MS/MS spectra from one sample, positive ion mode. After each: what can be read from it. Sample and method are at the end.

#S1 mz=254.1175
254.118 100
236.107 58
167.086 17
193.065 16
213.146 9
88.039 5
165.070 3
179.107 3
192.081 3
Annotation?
Tentative composition C16H16NO2+. Confidence 0.78. Observed at 6.8 min.
Annotated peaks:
- 88.039 C3H6NO2+
- 165.070 C13H9+ (C3H7NO2 lost)
- 167.086 C13H11+ (C3H5NO2 lost)
- 192.081 C14H10N+ (C2H6O2 lost)
- 193.065 C14H9O+ (C2H7NO lost)
- 236.107 C16H14NO+ (H2O lost)
- 254.118 precursor

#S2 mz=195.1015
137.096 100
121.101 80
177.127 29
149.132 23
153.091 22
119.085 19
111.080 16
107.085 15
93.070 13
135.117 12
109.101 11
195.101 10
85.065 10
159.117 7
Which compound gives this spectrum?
C11H15O3+; most likely C11H14O3 as [M+H]+. No structure assigned. Confidence 0.92. Observed at 6.8 min.
Annotated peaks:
- 85.065 C5H9O+
- 93.070 C7H9+
- 107.085 C8H11+ (C3H4O3 lost)
- 109.101 C8H13+ (C3H2O3 lost)
- 111.080 C7H11O+ (C4H4O2 lost)
- 119.085 C9H11+ (C2H4O3 lost)
- 121.101 C9H13+ (C2H2O3 lost)
- 137.096 C9H13O+ (C2H2O2 lost)
- 153.091 C9H13O2+ (C2H2O lost)
- 195.101 precursor

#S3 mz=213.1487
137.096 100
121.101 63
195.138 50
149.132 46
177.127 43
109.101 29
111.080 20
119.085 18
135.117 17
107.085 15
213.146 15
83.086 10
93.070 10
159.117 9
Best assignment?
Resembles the [M+H]+ spectrum of Loliolide (CC1(C)CC(O)CC2(C)OC(=O)C=C12, m/z 197.1172); the precursor differs by +CH4. That gives C12H20O3 ([M+H]+). The formula is firmer than the structure. Observed at 6.8 min.
Annotated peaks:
- 93.070 C7H9+
- 107.085 C8H11+
- 109.101 C8H13+
- 111.080 C7H11O+
- 119.085 C9H11+ (C3H10O3 lost)
- 121.101 C9H13+ (C3H8O3 lost)
- 135.117 C10H15+ (C2H6O3 lost)
- 137.096 C9H13O+ (C3H8O2 lost)
- 149.132 C11H17+ (CH2O2 + H2O lost)
- 159.117 C12H15+ (3 H2O lost)
- 177.127 C12H17O+ (2 H2O lost)
- 195.138 C12H19O2+ (H2O lost)
- 213.146 precursor

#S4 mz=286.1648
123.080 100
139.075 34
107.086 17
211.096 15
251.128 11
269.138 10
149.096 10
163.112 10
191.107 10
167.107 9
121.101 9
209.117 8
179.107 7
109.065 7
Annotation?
The ion is C14H24NO5+. Confidence 0.99. Observed at 6.8 min.
Annotated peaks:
- 107.086 C8H11+
- 109.065 C7H9O+
- 121.101 C9H13+
- 123.080 C8H11O+
- 139.075 C8H11O2+
- 149.096 C10H13O+
- 163.112 C11H15O+
- 167.107 C10H15O2+
- 179.107 C11H15O2+
- 191.107 C12H15O2+ (C2H9NO3 lost)
- 209.117 C12H17O3+ (C2H7NO2 lost)
- 211.096 C11H15O4+ (C3H9NO lost)
- 251.128 C14H19O4+ (H2O + NH3 lost)
- 269.138 C14H21O5+ (NH3 lost)

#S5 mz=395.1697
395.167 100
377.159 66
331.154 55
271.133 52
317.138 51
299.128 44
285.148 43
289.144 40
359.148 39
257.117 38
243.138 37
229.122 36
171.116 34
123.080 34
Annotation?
Not annotated. Observed at 6.8 min.

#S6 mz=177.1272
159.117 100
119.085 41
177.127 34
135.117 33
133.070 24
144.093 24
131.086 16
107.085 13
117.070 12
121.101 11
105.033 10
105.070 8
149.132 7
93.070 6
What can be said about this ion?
The ion is C12H17O+. Confidence 1.00. Observed at 6.9 min.
Annotated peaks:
- 93.070 C7H9+ (C5H8O lost)
- 105.033 C7H5O+ (C5H12 lost)
- 105.070 C8H9+ (C4H8O lost)
- 107.085 C8H11+ (C4H6O lost)
- 117.070 C9H9+ (C3H8O lost)
- 119.085 C9H11+ (C3H6O lost)
- 121.101 C9H13+ (C3H4O lost)
- 131.086 C10H11+ (C2H6O lost)
- 135.117 C10H15+ (C2H2O lost)
- 144.093 C11H12+•
- 149.132 C11H17+ (CO lost)
- 159.117 C12H15+ (H2O lost)
- 177.127 precursor

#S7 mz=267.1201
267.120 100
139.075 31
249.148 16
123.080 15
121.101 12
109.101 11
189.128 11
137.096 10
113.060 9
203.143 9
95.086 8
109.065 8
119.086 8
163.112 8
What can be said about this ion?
The ion is C12H20NaO5+. Another ion of the same compound would help confirm this. Confidence 0.98. Observed at 7.0 min.
Annotated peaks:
- 95.086 C7H11+
- 109.065 C7H9O+
- 109.101 C8H13+
- 113.060 C6H9O2+
- 119.086 C9H11+
- 121.101 C9H13+
- 123.080 C8H11O+
- 137.096 C9H13O+
- 139.075 C8H11O2+
- 163.112 C11H15O+
- 267.120 precursor

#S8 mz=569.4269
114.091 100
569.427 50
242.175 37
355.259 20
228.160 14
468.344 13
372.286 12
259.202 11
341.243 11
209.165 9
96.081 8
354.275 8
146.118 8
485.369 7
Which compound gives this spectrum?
C30H57N4O6+; most likely C30H56N4O6 as [M+H]+. No structure assigned. Confidence 0.99. Observed at 7.0 min.
Candidates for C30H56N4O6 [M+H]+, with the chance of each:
- CCCCC(=O)NCCCCCC(=O)NCCCCCC(=O)NCCCCCC(=O)NCCCCCC(=O)OC (in silico) (14%)
- something else (86%)
Annotated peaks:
- 96.081 C6H10N+
- 114.091 C6H12NO+
- 146.118 C7H16NO2+
- 209.165 C12H21N2O+
- 228.160 C12H22NO3+
- 242.175 C13H24NO3+
- 259.202 C13H27N2O3+
- 341.243 C18H33N2O4+
- 354.275 C19H36N3O3+
- 355.259 C19H35N2O4+
- 372.286 C19H38N3O4+
- 485.369 C25H49N4O5+ (C5H8O lost)
- 569.427 precursor

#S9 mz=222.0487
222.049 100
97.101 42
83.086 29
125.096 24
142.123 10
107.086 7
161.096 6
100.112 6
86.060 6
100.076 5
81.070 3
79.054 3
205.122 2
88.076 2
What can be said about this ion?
C8H17BrNO+; most likely C8H16BrNO as [M+H]+. No structure assigned. Confidence 0.92. Observed at 7.0 min.
Candidates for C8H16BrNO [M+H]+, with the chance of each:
- 8-bromooctanamide, NC(=O)CCCCCCCBr (50%)
- something else (50%)
Annotated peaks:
- 79.054 C6H7+
- 81.070 C6H9+
- 83.086 C6H11+
- 86.060 C4H8NO+
- 88.076 C4H10NO+
- 97.101 C7H13+
- 100.076 C5H10NO+
- 100.112 C6H14N+
- 107.086 C8H11+
- 142.123 C8H16NO+ (HBr lost)
- 222.049 precursor

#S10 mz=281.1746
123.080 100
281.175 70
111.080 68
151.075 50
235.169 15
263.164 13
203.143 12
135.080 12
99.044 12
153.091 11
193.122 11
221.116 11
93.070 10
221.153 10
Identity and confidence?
The ion is C16H25O4+. Confidence 1.00. Observed at 7.1 min.
Annotated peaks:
- 93.070 C7H9+
- 99.044 C5H7O2+
- 111.080 C7H11O+
- 123.080 C8H11O+
- 135.080 C9H11O+
- 151.075 C9H11O2+
- 153.091 C9H13O2+
- 193.122 C12H17O2+ (C4H8O2 lost)
- 203.143 C14H19O+ (C2H6O3 lost)
- 221.116 C13H17O3+ (C3H8O lost)
- 235.169 C15H23O2+ (CH2O2 lost)
- 263.164 C16H23O3+ (H2O lost)
- 281.175 precursor

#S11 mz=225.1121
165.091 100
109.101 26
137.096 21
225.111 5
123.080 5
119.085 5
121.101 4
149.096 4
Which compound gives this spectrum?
The ion is C12H17O4+. Confidence 1.00. Observed at 7.1 min.
Annotated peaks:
- 109.101 C8H13+
- 119.085 C9H11+
- 121.101 C9H13+
- 123.080 C8H11O+
- 137.096 C9H13O+ (C3H4O3 lost)
- 149.096 C10H13O+ (C2H4O3 lost)
- 165.091 C10H13O2+ (C2H4O2 lost)
- 225.111 precursor

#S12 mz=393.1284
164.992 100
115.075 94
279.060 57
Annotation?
Not annotated. Observed at 7.1 min.

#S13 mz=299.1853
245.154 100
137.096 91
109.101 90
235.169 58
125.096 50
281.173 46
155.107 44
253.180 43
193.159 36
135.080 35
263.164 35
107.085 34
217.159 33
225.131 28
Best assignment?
The ion is C16H27O5+. Confidence 0.99. Observed at 7.2 min.
Annotated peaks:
- 107.085 C8H11+
- 109.101 C8H13+
- 125.096 C8H13O+
- 135.080 C9H11O+
- 137.096 C9H13O+
- 155.107 C9H15O2+
- 193.159 C13H21O+
- 217.159 C15H21O+ (CH6O4 lost)
- 235.169 C15H23O2+ (CH2O2 + H2O lost)
- 245.154 C16H21O2+ (3 H2O lost)
- 253.180 C15H25O3+ (CH2O2 lost)
- 263.164 C16H23O3+ (2 H2O lost)

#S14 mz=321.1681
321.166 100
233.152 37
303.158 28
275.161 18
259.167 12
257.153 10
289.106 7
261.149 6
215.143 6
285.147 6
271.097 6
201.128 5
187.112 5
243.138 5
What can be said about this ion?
C16H26NaO5+; most likely C16H26O5 as [M+Na]+. No structure assigned. Confidence 0.92. Observed at 7.2 min.
Candidates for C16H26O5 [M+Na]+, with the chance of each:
- CC1CCC2(C)C(C)C(O)OC3OC4(C)CCC1C32OO4 (13%)
- CC1CCC2C(C)C(O)OC3OC4(C)CCC1C32COO4 (7%)
- CC1CCC2C(C)C(O)OC3OC4(C)CCCC1C32OO4 (3%)
- something else (77%)
Annotated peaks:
- 187.112 C13H15O+
- 201.128 C14H17O+
- 215.143 C15H19O+
- 233.152 C13H22NaO2+ (C3H4O3 lost)
- 243.138 C16H19O2+ (H7NaO3 lost)
- 259.167 C15H24NaO2+ (CH2O3 lost)
- 261.149 C16H21O3+ (H5NaO2 lost)
- 275.161 C15H24NaO3+ (CH2O2 lost)
- 321.166 precursor

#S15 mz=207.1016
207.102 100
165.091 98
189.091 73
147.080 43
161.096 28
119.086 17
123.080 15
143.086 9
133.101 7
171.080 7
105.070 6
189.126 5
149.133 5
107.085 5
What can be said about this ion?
C12H15O3+; most likely C12H14O3 as [M+H]+. No structure assigned. Confidence 0.98. Observed at 7.2 min.
Annotated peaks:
- 105.070 C8H9+
- 107.085 C8H11+
- 119.086 C9H11+ (C3H4O3 lost)
- 123.080 C8H11O+ (C4H4O2 lost)
- 133.101 C10H13+ (C2H2O3 lost)
- 143.086 C11H11+ (CH2O2 + H2O lost)
- 147.080 C10H11O+ (C2H4O2 lost)
- 161.096 C11H13O+ (CH2O2 lost)
- 165.091 C10H13O2+ (C2H2O lost)
- 171.080 C12H11O+ (2 H2O lost)
- 189.091 C12H13O2+ (H2O lost)
- 207.102 precursor

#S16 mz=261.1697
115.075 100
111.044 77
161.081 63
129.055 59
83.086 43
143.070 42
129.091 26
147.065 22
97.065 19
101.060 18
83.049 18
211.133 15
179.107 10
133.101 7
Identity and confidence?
C13H25O5+; most likely C13H24O5 as [M+H]+. No structure assigned. Confidence 0.99. Observed at 7.3 min.
Candidates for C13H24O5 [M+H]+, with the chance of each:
- 6-O-(6-hydroxyhexyl) 1-O-methyl hexanedioate, COC(=O)CCCCC(=O)OCCCCCCO (10%)
- something else (90%)
Annotated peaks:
- 83.049 C5H7O+
- 83.086 C6H11+
- 97.065 C6H9O+
- 101.060 C5H9O2+
- 111.044 C6H7O2+
- 115.075 C6H11O2+
- 129.055 C6H9O3+
- 129.091 C7H13O2+
- 133.101 C10H13+
- 143.070 C7H11O3+
- 147.065 C6H11O4+
- 161.081 C7H13O4+
- 179.107 C11H15O2+ (C2H10O3 lost)
- 211.133 C12H19O3+ (CH6O2 lost)

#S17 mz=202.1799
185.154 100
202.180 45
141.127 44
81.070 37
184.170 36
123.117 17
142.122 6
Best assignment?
The ion is C11H24NO2+. Confidence 1.00. Observed at 7.5 min.
Annotated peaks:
- 81.070 C6H9+
- 123.117 C9H15+ (C2H9NO2 lost)
- 141.127 C9H17O+ (C2H7NO lost)
- 142.122 C8H16NO+ (C3H8O lost)
- 184.170 C11H22NO+ (H2O lost)
- 185.154 C11H21O2+ (NH3 lost)
- 202.180 precursor

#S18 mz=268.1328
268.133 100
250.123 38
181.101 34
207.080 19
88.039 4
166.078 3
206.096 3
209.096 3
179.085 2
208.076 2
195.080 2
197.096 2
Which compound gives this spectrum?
C17H18NO2+; most likely C17H17NO2 as [M+H]+. No structure assigned. Confidence 0.90. Observed at 7.6 min.
Annotated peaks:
- 88.039 C3H6NO2+
- 179.085 C14H11+ (C3H7NO2 lost)
- 181.101 C14H13+ (C3H5NO2 lost)
- 195.080 C14H11O+ (C3H7NO lost)
- 197.096 C14H13O+ (C3H5NO lost)
- 206.096 C15H12N+ (C2H6O2 lost)
- 207.080 C15H11O+ (C2H7NO lost)
- 208.076 C14H10NO+ (C3H8O lost)
- 209.096 C15H13O+ (C2H5NO lost)
- 250.123 C17H16NO+ (H2O lost)
- 268.133 precursor

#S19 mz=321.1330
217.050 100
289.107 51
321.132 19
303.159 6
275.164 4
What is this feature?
C17H21O6+; most likely C17H20O6 as [M+H]+. No structure assigned. Confidence 0.95. Observed at 7.7 min.
Annotated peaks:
- 217.050 C12H9O4+
- 289.107 C16H17O5+ (CH4O lost)
- 321.132 precursor

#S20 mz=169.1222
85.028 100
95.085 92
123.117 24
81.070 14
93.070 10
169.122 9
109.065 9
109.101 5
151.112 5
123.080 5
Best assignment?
C10H17O2+; most likely C10H16O2 as [M+H]+. No structure assigned. Confidence 0.83. Observed at 7.7 min.
Annotated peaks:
- 81.070 C6H9+ (C4H8O2 lost)
- 85.028 C4H5O2+ (C6H12 lost)
- 93.070 C7H9+ (C3H8O2 lost)
- 95.085 C7H11+ (C3H6O2 lost)
- 109.065 C7H9O+ (C3H8O lost)
- 109.101 C8H13+ (C2H4O2 lost)
- 123.080 C8H11O+ (C2H6O lost)
- 123.117 C9H15+ (CH2O2 lost)
- 151.112 C10H15O+ (H2O lost)
- 169.122 precursor

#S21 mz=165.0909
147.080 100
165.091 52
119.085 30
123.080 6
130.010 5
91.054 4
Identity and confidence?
The ion is C10H13O2+. Confidence 1.00. Observed at 8.0 min.
Annotated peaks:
- 91.054 C7H7+ (C3H6O2 lost)
- 119.085 C9H11+ (CH2O2 lost)
- 123.080 C8H11O+ (C2H2O lost)
- 147.080 C10H11O+ (H2O lost)
- 165.091 precursor

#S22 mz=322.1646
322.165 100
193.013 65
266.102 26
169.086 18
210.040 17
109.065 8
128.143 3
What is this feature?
Tentative composition C17H24NO5+. Confidence 0.79. Observed at 8.0 min.
Annotated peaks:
- 109.065 C7H9O+
- 128.143 C8H18N+
- 169.086 C9H13O3+
- 193.013 C9H5O5+
- 210.040 C9H8NO5+
- 266.102 C13H16NO5+ (C4H8 lost)
- 322.165 precursor

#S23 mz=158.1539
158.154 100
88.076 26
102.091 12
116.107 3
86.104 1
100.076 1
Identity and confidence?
C9H20NO+; most likely C9H19NO as [M+H]+. No structure assigned. Confidence 1.00. Observed at 8.0 min.
Candidates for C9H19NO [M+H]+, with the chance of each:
- Nonanamide, CCCCCCCCC(N)=O (30%)
- something else (70%)
Annotated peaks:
- 88.076 C4H10NO+ (C5H10 lost)
- 100.076 C5H10NO+ (C4H10 lost)
- 102.091 C5H12NO+ (C4H8 lost)
- 116.107 C6H14NO+ (C3H6 lost)
- 158.154 precursor

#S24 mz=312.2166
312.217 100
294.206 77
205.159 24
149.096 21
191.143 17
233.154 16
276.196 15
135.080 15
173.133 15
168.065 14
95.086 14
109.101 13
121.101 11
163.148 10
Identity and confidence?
The ion is C17H30NO4+. Confidence 0.95. Observed at 8.1 min.
Annotated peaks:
- 95.086 C7H11+
- 109.101 C8H13+
- 121.101 C9H13+
- 135.080 C9H11O+
- 149.096 C10H13O+
- 163.148 C12H19+
- 168.065 C8H10NO3+
- 191.143 C13H19O+
- 205.159 C14H21O+
- 233.154 C15H21O2+ (C2H9NO2 lost)
- 276.196 C17H26NO2+ (2 H2O lost)
- 294.206 C17H28NO3+ (H2O lost)
- 312.217 precursor

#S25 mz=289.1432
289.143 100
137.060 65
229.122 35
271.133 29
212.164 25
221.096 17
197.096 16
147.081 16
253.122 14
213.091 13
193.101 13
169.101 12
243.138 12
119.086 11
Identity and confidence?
Tentative composition C17H21O4+. Confidence 0.81. Observed at 8.3 min.
Annotated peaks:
- 119.086 C9H11+
- 137.060 C8H9O2+
- 147.081 C10H11O+
- 169.101 C13H13+
- 193.101 C15H13+ (C2H8O4 lost)
- 197.096 C14H13O+ (C3H8O3 lost)
- 213.091 C14H13O2+ (C3H8O2 lost)
- 221.096 C16H13O+ (CH8O3 lost)
- 229.122 C15H17O2+ (C2H4O2 lost)
- 243.138 C16H19O2+ (CH2O2 lost)
- 253.122 C17H17O2+ (2 H2O lost)
- 271.133 C17H19O3+ (H2O lost)
- 289.143 precursor

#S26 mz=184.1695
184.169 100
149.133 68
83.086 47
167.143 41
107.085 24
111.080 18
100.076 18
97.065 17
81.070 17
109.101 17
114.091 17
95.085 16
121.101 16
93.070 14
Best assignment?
The ion is C11H22NO+. Confidence 1.00. Observed at 8.3 min.
Candidates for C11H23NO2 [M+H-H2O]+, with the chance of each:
- 3-hydroxyundecanamide, CCCCCCCCC(O)CC(N)=O (5%)
- something else (95%)
Annotated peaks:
- 81.070 C6H9+
- 83.086 C6H11+
- 93.070 C7H9+ (C4H13NO lost)
- 95.085 C7H11+ (C4H11NO lost)
- 97.065 C6H9O+ (C5H13N lost)
- 100.076 C5H10NO+ (C6H12 lost)
- 107.085 C8H11+ (C3H11NO lost)
- 109.101 C8H13+ (C3H9NO lost)
- 111.080 C7H11O+ (C4H11N lost)
- 114.091 C6H12NO+ (C5H10 lost)
- 121.101 C9H13+ (C2H9NO lost)
- 149.133 C11H17+ (H2O + NH3 lost)
- 167.143 C11H19O+ (NH3 lost)
- 184.169 precursor

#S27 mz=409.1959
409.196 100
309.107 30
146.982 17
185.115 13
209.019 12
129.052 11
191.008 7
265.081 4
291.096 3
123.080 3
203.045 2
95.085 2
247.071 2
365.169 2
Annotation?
C16H35NaO8P+; most likely C16H35O8P as [M+Na]+. No structure assigned. Confidence 0.90. Observed at 8.4 min.
Candidates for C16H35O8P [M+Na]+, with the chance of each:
- CCCCOCCOP(=O)(OCCOCCO)OCCOCCCC (in silico) (14%)
- bis[2-(2-butoxyethoxy)ethyl] hydrogen phosphate, CCCCOCCOCCOP(=O)(O)OCCOCCOCCCC (3%)
- something else (83%)
Annotated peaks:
- 95.085 C7H11+
- 123.080 C8H11O+
- 129.052 C4H10NaO3+
- 146.982 C2H5NaO4P+
- 185.115 C8H18NaO3+
- 191.008 C4H9NaO5P+
- 203.045 C6H13NaO4P+
- 209.019 C4H11NaO6P+
- 247.071 C8H17NaO5P+
- 265.081 C8H19NaO6P+
- 291.096 C10H21NaO6P+
- 309.107 C10H23NaO7P+
- 409.196 precursor

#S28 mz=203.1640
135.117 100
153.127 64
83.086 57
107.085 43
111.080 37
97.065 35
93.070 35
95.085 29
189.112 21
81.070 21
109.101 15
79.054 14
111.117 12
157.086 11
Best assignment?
Level 3: related to the [M+H]+ ion of 10-Hydroxydecanoic acid, O=C(O)CCCCCCCCCO, with +CH2 (+14.0157 Da). So [M+H]+ of C11H22O3. Reads as one more CH2 (methylated form or homolog). Treat the relationship as a lead only. Observed at 8.4 min.
Annotated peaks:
- 79.054 C6H7+
- 81.070 C6H9+
- 83.086 C6H11+
- 93.070 C7H9+
- 95.085 C7H11+
- 97.065 C6H9O+
- 107.085 C8H11+ (C3H12O3 lost)
- 109.101 C8H13+ (C3H10O3 lost)
- 111.080 C7H11O+ (C4H12O2 lost)
- 111.117 C8H15+ (C3H8O3 lost)
- 135.117 C10H15+ (CH8O3 lost)
- 153.127 C10H17O+ (CH6O2 lost)

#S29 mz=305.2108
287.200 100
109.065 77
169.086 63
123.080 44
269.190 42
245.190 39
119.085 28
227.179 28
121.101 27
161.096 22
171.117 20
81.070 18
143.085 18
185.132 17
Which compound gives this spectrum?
C19H29O3+; most likely C19H28O3 as [M+H]+. No structure assigned. Confidence 0.84. Observed at 8.4 min.
Candidates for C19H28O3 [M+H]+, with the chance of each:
- 11-Ketoandrosterone, CC12CC(=O)C3C(CCC4CC(O)CCC43C)C1CCC2=O (12%)
- something else (88%)
Annotated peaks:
- 81.070 C6H9+
- 109.065 C7H9O+
- 119.085 C9H11+
- 121.101 C9H13+
- 123.080 C8H11O+
- 143.085 C11H11+
- 161.096 C11H13O+
- 169.086 C9H13O3+
- 171.117 C13H15+
- 185.132 C14H17+
- 227.179 C17H23+ (C2H6O3 lost)
- 245.190 C17H25O+ (C2H4O2 lost)
- 269.190 C19H25O+ (2 H2O lost)
- 287.200 C19H27O2+ (H2O lost)

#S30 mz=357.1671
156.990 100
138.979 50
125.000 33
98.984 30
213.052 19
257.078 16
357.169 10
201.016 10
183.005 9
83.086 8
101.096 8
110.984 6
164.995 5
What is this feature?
C14H30O8P+; most likely C14H29O8P as [M+H]+. No structure assigned. Confidence 0.91. Observed at 8.4 min.
Annotated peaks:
- 83.086 C6H11+
- 98.984 H4O4P+
- 101.096 C6H13O+
- 110.984 CH4O4P+
- 125.000 C2H6O4P+
- 138.979 C2H4O5P+
- 156.990 C2H6O6P+
- 164.995 C4H6O5P+
- 183.005 C4H8O6P+
- 201.016 C4H10O7P+
- 213.052 C6H14O6P+
- 257.078 C8H18O7P+
- 357.169 precursor

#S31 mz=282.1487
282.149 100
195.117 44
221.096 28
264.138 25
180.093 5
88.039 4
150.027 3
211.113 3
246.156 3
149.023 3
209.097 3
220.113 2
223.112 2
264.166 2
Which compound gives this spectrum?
C18H20NO2+; most likely C18H19NO2 as [M+H]+. No structure assigned. Confidence 0.84. Observed at 8.4 min.
Annotated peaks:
- 88.039 C3H6NO2+
- 180.093 C14H12+•
- 195.117 C15H15+ (C3H5NO2 lost)
- 209.097 C15H13O+ (C3H7NO lost)
- 211.113 C15H15O+ (C3H5NO lost)
- 220.113 C16H14N+ (C2H6O2 lost)
- 221.096 C16H13O+ (C2H7NO lost)
- 223.112 C16H15O+ (C2H5NO lost)
- 264.138 C18H18NO+ (H2O lost)
- 282.149 precursor

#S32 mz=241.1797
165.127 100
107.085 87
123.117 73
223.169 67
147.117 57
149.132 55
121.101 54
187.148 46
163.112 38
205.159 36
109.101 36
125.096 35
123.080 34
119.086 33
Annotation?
C14H25O3+; most likely C14H24O3 as [M+H]+. No structure assigned. Confidence 0.81. Observed at 8.5 min.
Annotated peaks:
- 107.085 C8H11+
- 109.101 C8H13+
- 119.086 C9H11+
- 121.101 C9H13+
- 123.080 C8H11O+
- 123.117 C9H15+
- 125.096 C8H13O+
- 147.117 C11H15+ (C3H10O3 lost)
- 149.132 C11H17+ (C3H8O3 lost)
- 163.112 C11H15O+ (C3H10O2 lost)
- 165.127 C11H17O+ (C3H8O2 lost)
- 187.148 C14H19+ (3 H2O lost)
- 205.159 C14H21O+ (2 H2O lost)
- 223.169 C14H23O2+ (H2O lost)

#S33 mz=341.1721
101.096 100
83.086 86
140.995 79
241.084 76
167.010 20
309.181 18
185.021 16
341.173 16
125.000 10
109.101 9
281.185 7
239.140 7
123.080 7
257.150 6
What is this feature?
The ion is C19H26NaO4+. Another ion of the same compound would help confirm this. Confidence 0.96. Observed at 8.6 min.
Annotated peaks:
- 83.086 C6H11+
- 101.096 C6H13O+
- 109.101 C8H13+
- 123.080 C8H11O+
- 185.021 C9H6NaO3+
- 239.140 C15H20NaO+
- 241.084 C13H14NaO3+
- 257.150 C15H22NaO2+ (C4H4O2 lost)
- 341.173 precursor

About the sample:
Source given for the study: environmental samples
Acquired on: Q Exactive
Preparation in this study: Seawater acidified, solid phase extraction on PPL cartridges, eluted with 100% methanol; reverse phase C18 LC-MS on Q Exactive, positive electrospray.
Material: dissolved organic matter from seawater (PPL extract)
Extract: solid phase extraction (PPL), methanol
Method: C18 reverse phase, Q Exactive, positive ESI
Study: Lab ETNP 2017 and 2018
